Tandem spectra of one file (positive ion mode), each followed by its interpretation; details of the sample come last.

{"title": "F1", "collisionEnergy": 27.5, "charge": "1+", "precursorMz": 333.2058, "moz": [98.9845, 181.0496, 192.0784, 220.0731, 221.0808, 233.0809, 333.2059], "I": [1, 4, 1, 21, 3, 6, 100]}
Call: C20H29O4+; most likely C20H28O4 as [M+H]+. No structure assigned.
Ranked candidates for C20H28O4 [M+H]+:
- CCCCCCCCCc1cc(=O)c2c(O)c(C)c(O)c(C)c2o1 (in silico): 20%
- not listed: 80%
Peaks:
- 333.2059: C20H29O4+ (precursor)
- 233.0809: C13H13O4+
- 221.0808: C12H13O4+
- 220.0731: C12H12O4+•
- 181.0496: C9H9O4+

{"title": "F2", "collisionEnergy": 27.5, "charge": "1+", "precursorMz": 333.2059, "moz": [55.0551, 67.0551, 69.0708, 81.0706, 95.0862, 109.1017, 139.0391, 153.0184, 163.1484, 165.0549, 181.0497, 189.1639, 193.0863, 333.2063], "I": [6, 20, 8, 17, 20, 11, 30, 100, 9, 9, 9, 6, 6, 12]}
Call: The ion is C20H29O4+.
Peaks:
- 333.2063: C20H29O4+ (precursor)
- 193.0863: C11H13O3+
- 189.1639: C14H21+
- 181.0497: C9H9O4+
- 165.0549: C9H9O3+
- 163.1484: C12H19+
- 153.0184: C7H5O4+
- 139.0391: C7H7O3+
- 109.1017: C8H13+
- 95.0862: C7H11+
- 81.0706: C6H9+
- 69.0708: C5H9+
- 67.0551: C5H7+
- 55.0551: C4H7+

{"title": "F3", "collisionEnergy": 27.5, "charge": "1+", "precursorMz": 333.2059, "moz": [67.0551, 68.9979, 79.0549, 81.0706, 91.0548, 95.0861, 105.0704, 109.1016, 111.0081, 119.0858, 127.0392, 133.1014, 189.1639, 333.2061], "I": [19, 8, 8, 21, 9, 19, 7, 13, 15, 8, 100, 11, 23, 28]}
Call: C20H29O4+; most likely C20H28O4 as [M+H]+. No structure assigned.
Peaks:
- 333.2061: C20H29O4+ (precursor)
- 189.1639: C14H21+
- 133.1014: C10H13+
- 127.0392: C6H7O3+
- 119.0858: C9H11+
- 111.0081: C5H3O3+
- 109.1016: C8H13+
- 105.0704: C8H9+
- 95.0861: C7H11+
- 91.0548: C7H7+
- 81.0706: C6H9+
- 79.0549: C6H7+
- 68.9979: C3HO2+
- 67.0551: C5H7+

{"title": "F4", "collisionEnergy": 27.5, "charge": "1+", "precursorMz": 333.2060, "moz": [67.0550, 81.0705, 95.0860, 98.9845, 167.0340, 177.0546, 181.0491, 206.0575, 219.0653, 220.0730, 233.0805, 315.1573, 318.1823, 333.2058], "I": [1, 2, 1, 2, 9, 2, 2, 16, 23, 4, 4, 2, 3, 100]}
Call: C20H29O4+; most likely C20H28O4 as [M+H]+. No structure assigned.
Ranked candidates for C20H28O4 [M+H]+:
- CCCCCCCCCCc1cc(=O)c2c(O)cc(OC)cc2o1 (in silico): 12%
- CCCCCCCCCc1cc(=O)c2c(OC)cc(OC)cc2o1 (in silico): 4%
- not listed: 84%
Peaks:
- 333.2058: C20H29O4+ (precursor)
- 318.1823: C19H26O4+•
- 233.0805: C13H13O4+
- 220.0730: C12H12O4+•
- 219.0653: C12H11O4+
- 206.0575: C11H10O4+•
- 181.0491: C9H9O4+
- 177.0546: C10H9O3+
- 167.0340: C8H7O4+
- 95.0860: C7H11+
- 81.0705: C6H9+
- 67.0550: C5H7+

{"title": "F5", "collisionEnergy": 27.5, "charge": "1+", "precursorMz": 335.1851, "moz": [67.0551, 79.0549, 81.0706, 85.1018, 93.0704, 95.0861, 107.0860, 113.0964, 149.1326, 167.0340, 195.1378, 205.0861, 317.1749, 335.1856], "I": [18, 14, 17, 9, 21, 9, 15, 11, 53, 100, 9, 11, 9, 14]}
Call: The ion is C19H27O5+.
Peaks:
- 335.1856: C19H27O5+ (precursor)
- 317.1749: C19H25O4+ (loss of H2O)
- 205.0861: C12H13O3+
- 195.1378: C12H19O2+
- 167.0340: C8H7O4+
- 149.1326: C11H17+
- 113.0964: C7H13O+
- 107.0860: C8H11+
- 95.0861: C7H11+
- 93.0704: C7H9+
- 85.1018: C6H13+
- 81.0706: C6H9+
- 79.0549: C6H7+
- 67.0551: C5H7+

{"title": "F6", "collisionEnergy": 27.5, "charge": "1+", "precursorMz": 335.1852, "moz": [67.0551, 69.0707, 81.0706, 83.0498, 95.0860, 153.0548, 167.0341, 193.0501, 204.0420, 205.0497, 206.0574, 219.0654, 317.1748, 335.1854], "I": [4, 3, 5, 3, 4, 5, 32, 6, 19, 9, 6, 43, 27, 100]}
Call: The ion is C19H27O5+.
Peaks:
- 335.1854: C19H27O5+ (precursor)
- 317.1748: C19H25O4+ (loss of H2O)
- 219.0654: C12H11O4+
- 206.0574: C11H10O4+•
- 205.0497: C11H9O4+
- 204.0420: C11H8O4+•
- 193.0501: C10H9O4+
- 167.0341: C8H7O4+
- 153.0548: C8H9O3+
- 95.0860: C7H11+
- 83.0498: C5H7O+
- 81.0706: C6H9+
- 69.0707: C5H9+
- 67.0551: C5H7+

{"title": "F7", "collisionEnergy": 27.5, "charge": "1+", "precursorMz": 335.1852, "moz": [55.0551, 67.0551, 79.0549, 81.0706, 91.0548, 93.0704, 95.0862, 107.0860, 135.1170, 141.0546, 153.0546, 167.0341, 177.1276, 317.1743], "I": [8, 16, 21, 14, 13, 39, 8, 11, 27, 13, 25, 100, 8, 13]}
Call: The ion is C19H27O5+.
Peaks:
- 317.1743: C19H25O4+ (loss of H2O)
- 177.1276: C12H17O+
- 167.0341: C8H7O4+
- 153.0546: C8H9O3+
- 141.0546: C7H9O3+
- 135.1170: C10H15+
- 107.0860: C8H11+
- 95.0862: C7H11+
- 93.0704: C7H9+
- 91.0548: C7H7+
- 81.0706: C6H9+
- 79.0549: C6H7+
- 67.0551: C5H7+
- 55.0551: C4H7+

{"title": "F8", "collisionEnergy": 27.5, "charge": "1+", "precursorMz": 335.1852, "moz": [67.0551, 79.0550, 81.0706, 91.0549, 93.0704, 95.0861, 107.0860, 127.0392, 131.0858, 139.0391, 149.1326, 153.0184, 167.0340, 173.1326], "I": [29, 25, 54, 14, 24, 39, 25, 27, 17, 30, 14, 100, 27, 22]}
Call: The ion is C19H27O5+.
Peaks:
- 173.1326: C13H17+
- 167.0340: C8H7O4+
- 153.0184: C7H5O4+
- 149.1326: C11H17+
- 139.0391: C7H7O3+
- 131.0858: C10H11+
- 127.0392: C6H7O3+
- 107.0860: C8H11+
- 95.0861: C7H11+
- 93.0704: C7H9+
- 91.0549: C7H7+
- 81.0706: C6H9+
- 79.0550: C6H7+
- 67.0551: C5H7+

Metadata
Source given for the study: Syzygium hancei
Mass spectrometer: Q Exactive
Study: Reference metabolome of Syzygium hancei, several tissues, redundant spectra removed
